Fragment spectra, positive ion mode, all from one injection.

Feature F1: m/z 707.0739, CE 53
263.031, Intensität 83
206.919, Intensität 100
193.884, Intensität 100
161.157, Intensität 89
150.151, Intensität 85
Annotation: No confident match or formula. Retention time: 9.9 min.

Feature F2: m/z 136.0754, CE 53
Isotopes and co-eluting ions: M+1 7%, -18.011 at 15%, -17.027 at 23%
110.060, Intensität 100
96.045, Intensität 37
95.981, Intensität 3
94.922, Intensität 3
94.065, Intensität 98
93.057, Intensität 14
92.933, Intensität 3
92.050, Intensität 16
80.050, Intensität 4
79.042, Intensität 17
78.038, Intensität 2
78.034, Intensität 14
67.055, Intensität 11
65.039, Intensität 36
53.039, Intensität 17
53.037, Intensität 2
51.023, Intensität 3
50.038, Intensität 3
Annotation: Composition C8H10NO+; not identified further. May be an in-source fragment. Retention time: 9.9 min.
Peak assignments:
  53.039 C4H5+ (loss of C4H5NO)
  65.039 C5H5+ (loss of C3H5NO)
  67.055 C5H7+ (loss of C3H3NO)
  78.034 C5H4N+ (loss of C3H6O)
  79.042 C5H5N+•
  92.050 C6H6N+ (loss of C2H4O)
  93.057 C6H7N+•
  94.065 C6H8N+ (loss of C2H2O)
  96.045 C5H6NO+ (loss of C3H4)
  110.060 C6H8NO+ (loss of C2H2)

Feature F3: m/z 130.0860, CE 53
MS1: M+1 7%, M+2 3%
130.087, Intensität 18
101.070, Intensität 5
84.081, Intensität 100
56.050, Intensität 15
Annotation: C6H12NO2+; most likely C6H11NO2 as [M+H]+. No structure assigned. Class: Carboxylic acids and derivatives. Retention time: 10.0 min.
Peak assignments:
  56.050 C3H6N+ (loss of C3H6O2)
  84.081 C5H10N+ (loss of CH2O2)
  130.087 C6H12NO2+ precursor
Candidates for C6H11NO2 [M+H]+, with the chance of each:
  0.27 Pipecolic acid, O=C(O)C1CCCCN1
  0.73 not listed

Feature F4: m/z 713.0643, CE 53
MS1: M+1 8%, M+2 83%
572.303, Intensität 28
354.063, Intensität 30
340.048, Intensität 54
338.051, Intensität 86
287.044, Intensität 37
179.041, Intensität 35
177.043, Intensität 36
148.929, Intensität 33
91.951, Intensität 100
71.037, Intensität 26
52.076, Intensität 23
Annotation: No confident match or formula. Retention time: 10.1 min.

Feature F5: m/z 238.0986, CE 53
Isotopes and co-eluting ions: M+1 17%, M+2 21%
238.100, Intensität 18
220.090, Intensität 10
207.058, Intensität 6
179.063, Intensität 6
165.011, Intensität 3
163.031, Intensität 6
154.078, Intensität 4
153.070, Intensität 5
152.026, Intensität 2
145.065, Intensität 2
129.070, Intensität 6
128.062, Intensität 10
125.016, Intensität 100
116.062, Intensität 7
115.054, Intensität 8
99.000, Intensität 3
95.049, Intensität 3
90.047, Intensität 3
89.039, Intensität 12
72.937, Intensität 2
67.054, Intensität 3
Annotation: C13H16ClNO, [M+H]+: Ketamine or an isomer (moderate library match). CNC1(c2ccccc2Cl)CCCCC1=O. Belongs to Benzenoids / Benzene and substituted derivatives. Retention time: 10.2 min.
Peak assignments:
  67.054 C5H7+
  89.039 C7H5+
  99.000 C5H4Cl+
  115.054 C9H7+
  125.016 C7H6Cl+
  129.070 C10H9+
  152.026 C8H7ClN+ (loss of C5H10O)
  163.031 C10H8Cl+ (loss of C3H9NO)
  165.011 C9H6ClO+ (loss of C4H11N)
  238.100 C13H17ClNO+ precursor

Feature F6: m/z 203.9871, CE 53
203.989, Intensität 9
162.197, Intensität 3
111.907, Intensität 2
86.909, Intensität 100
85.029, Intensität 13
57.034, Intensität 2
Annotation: Unknown. Retention time: 10.2 min.

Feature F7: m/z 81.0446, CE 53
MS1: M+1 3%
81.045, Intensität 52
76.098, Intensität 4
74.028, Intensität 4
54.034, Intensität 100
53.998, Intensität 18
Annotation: C4H5N2+; most likely C4H4N2 as [M+H]+. No structure assigned. Retention time: 10.3 min.
Peak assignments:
  54.034 C3H4N+ (loss of HCN)
  81.045 C4H5N2+ precursor
Candidates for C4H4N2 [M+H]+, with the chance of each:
  0.37 Pyrimidine, c1cncnc1
  0.30 Pyrazine, c1cnccn1
  0.10 Pyridazine, c1ccnnc1
  0.23 not listed

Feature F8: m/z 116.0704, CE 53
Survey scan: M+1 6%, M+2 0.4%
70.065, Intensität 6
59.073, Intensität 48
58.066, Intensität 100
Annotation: Composition C5H10NO2+; not identified further. Retention time: 10.3 min.
Peak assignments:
  58.066 C3H8N+ (loss of C2H2O2)
  70.065 C4H8N+ (loss of CH2O2)

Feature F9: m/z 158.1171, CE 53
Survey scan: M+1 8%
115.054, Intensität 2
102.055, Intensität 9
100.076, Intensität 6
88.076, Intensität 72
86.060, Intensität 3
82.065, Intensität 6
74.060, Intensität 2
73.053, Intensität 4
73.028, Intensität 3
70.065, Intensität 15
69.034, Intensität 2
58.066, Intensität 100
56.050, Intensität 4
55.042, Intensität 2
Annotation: Composition C8H16NO2+; not identified further. Retention time: 10.3 min.
Peak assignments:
  56.050 C3H6N+
  58.066 C3H8N+
  70.065 C4H8N+ (loss of C4H8O2)
  82.065 C5H8N+ (loss of C3H8O2)
  88.076 C4H10NO+ (loss of C4H6O)
  100.076 C5H10NO+ (loss of C3H6O)
  102.055 C4H8NO2+ (loss of C4H8)

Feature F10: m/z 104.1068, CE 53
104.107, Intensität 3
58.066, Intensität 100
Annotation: Composition C5H14NO+; not identified further. Class: Organonitrogen compounds. Retention time: 10.3 min.
Peak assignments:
  58.066 C3H8N+ (loss of C2H6O)
  104.107 C5H14NO+ precursor

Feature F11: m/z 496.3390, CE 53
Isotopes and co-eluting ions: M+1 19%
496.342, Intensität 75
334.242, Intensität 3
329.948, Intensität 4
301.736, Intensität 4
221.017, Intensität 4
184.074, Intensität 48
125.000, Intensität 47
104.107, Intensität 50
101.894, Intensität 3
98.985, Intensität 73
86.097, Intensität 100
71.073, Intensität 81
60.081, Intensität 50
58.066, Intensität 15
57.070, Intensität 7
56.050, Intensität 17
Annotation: LPC 16:0, C24H50NO7P, [M+H]+; lysophosphatidylcholine by its class-specific fragments. Branching and the place of the chain on the backbone are not determined. Retention time: 10.3 min.
Peak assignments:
  56.050 C3H6N+
  57.070 C4H9+
  58.066 C3H8N+
  60.081 C3H10N+
  86.097 C5H12N+
  98.985 H4O4P+
  104.107 C5H14NO+
  125.000 C2H6O4P+
  184.074 C5H15NO4P+
  496.342 C24H51NO7P+ precursor

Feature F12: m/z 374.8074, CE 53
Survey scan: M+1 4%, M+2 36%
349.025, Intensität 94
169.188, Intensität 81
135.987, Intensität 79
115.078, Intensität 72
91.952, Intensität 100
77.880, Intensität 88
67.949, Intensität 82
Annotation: Not annotated. Retention time: 10.5 min.

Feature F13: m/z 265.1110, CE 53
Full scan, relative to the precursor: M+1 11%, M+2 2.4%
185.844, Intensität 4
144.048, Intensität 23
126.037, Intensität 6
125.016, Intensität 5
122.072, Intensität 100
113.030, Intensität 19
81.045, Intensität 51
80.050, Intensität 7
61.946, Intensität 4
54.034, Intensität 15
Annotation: C12H17N4OS, seen as [M]+. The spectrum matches Thiamine, Cc1ncc(C[n+]2csc(CCO)c2C)c(=N)[nH]1 (MSI level 2). Isomers are not excluded. Compound class: Organoheterocyclic compounds > Diazines. Retention time: 10.5 min.
Peak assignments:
  54.034 C3H4N+
  80.050 C5H6N+
  81.045 C4H5N2+
  122.072 C6H8N3+
  126.037 C6H8NS+
  144.048 C6H10NOS+

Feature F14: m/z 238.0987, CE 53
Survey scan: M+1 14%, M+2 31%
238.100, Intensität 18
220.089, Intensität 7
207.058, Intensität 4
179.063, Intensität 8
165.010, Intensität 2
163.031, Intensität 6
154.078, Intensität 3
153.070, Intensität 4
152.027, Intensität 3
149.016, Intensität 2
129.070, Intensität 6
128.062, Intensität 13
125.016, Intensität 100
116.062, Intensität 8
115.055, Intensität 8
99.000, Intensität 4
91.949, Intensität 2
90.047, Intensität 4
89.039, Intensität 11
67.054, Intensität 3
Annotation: Ketamine, C13H16ClNO, [M+H]+, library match (level 2). SMILES CNC1(c2ccccc2Cl)CCCCC1=O. Compound class: Benzene and substituted derivatives. Retention time: 10.5 min.
Peak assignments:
  67.054 C5H7+
  89.039 C7H5+
  99.000 C5H4Cl+
  115.055 C9H7+
  125.016 C7H6Cl+ chlorobenzyl
  128.062 C10H8+•
  129.070 C10H9+
  149.016 C9H6Cl+ (loss of C4H11NO)
  152.027 C8H7ClN+ (loss of C5H10O)
  163.031 C10H8Cl+ (loss of C3H9NO)
  165.010 C9H6ClO+ (loss of C4H11N)
  238.100 C13H17ClNO+ precursor

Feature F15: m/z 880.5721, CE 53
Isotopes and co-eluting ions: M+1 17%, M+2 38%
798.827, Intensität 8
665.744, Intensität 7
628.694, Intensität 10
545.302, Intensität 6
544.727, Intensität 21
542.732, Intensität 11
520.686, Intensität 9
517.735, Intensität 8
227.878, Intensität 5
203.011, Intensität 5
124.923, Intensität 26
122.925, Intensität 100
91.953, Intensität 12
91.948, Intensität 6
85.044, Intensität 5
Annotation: No annotation. Retention time: 10.6 min.

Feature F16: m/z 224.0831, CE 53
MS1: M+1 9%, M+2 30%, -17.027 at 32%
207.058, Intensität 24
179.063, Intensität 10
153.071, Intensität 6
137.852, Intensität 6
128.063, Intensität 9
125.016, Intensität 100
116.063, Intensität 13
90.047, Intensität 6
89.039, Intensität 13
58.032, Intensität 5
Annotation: Composition C12H15ClNO+; not identified further. Class: Benzene and substituted derivatives. Retention time: 10.7 min.
Peak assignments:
  89.039 C7H5+
  116.063 C9H8+•
  125.016 C7H6Cl+ (loss of C5H9NO)
  179.063 C11H12Cl+ (loss of CH3NO)
  207.058 C12H12ClO+ (loss of NH3)

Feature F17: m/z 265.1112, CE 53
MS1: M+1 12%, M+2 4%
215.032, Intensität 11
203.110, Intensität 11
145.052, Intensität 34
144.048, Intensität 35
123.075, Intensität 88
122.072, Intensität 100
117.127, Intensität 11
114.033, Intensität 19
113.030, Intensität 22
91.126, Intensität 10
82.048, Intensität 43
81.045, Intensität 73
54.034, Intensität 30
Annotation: Composition C12H17N4OS+; not identified further. Class: Diazines. Retention time: 10.7 min.
Peak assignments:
  54.034 C3H4N+
  81.045 C4H5N2+
  122.072 C6H8N3+
  144.048 C6H10NOS+
  145.052 C7H5N4+

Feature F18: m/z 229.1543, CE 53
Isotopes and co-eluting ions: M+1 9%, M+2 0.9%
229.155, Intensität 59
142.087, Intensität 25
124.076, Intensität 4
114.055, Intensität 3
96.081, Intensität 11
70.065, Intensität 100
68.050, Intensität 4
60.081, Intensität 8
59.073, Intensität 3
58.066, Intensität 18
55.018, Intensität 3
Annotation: Composition C11H21N2O3+; not identified further. Retention time: 10.8 min.
Peak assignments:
  58.066 C3H8N+
  60.081 C3H10N+
  70.065 C4H8N+
  96.081 C6H10N+
  124.076 C7H10NO+
  142.087 C7H12NO2+ (loss of C4H9NO)
  229.155 C11H21N2O3+ precursor
Candidates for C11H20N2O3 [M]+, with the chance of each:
  0.30 Tmap, CC(C(=O)N1CCCC1C(=O)[O-])[N+](C)(C)C
  0.70 not listed

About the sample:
Species: Rattus norvegicus
MS platform: Thermo Q Exactive Orbitrap
Study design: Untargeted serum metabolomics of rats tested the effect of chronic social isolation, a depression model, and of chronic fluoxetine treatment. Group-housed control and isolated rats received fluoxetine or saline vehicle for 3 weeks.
Sample: time: 3 weeks treatment; material: serum; health: chronic social isolation (depression model); treatment: vehicle (saline); chromatography: HILIC; SeQuant ZIC-HILIC (150 x 2.1mm,5um)
Title: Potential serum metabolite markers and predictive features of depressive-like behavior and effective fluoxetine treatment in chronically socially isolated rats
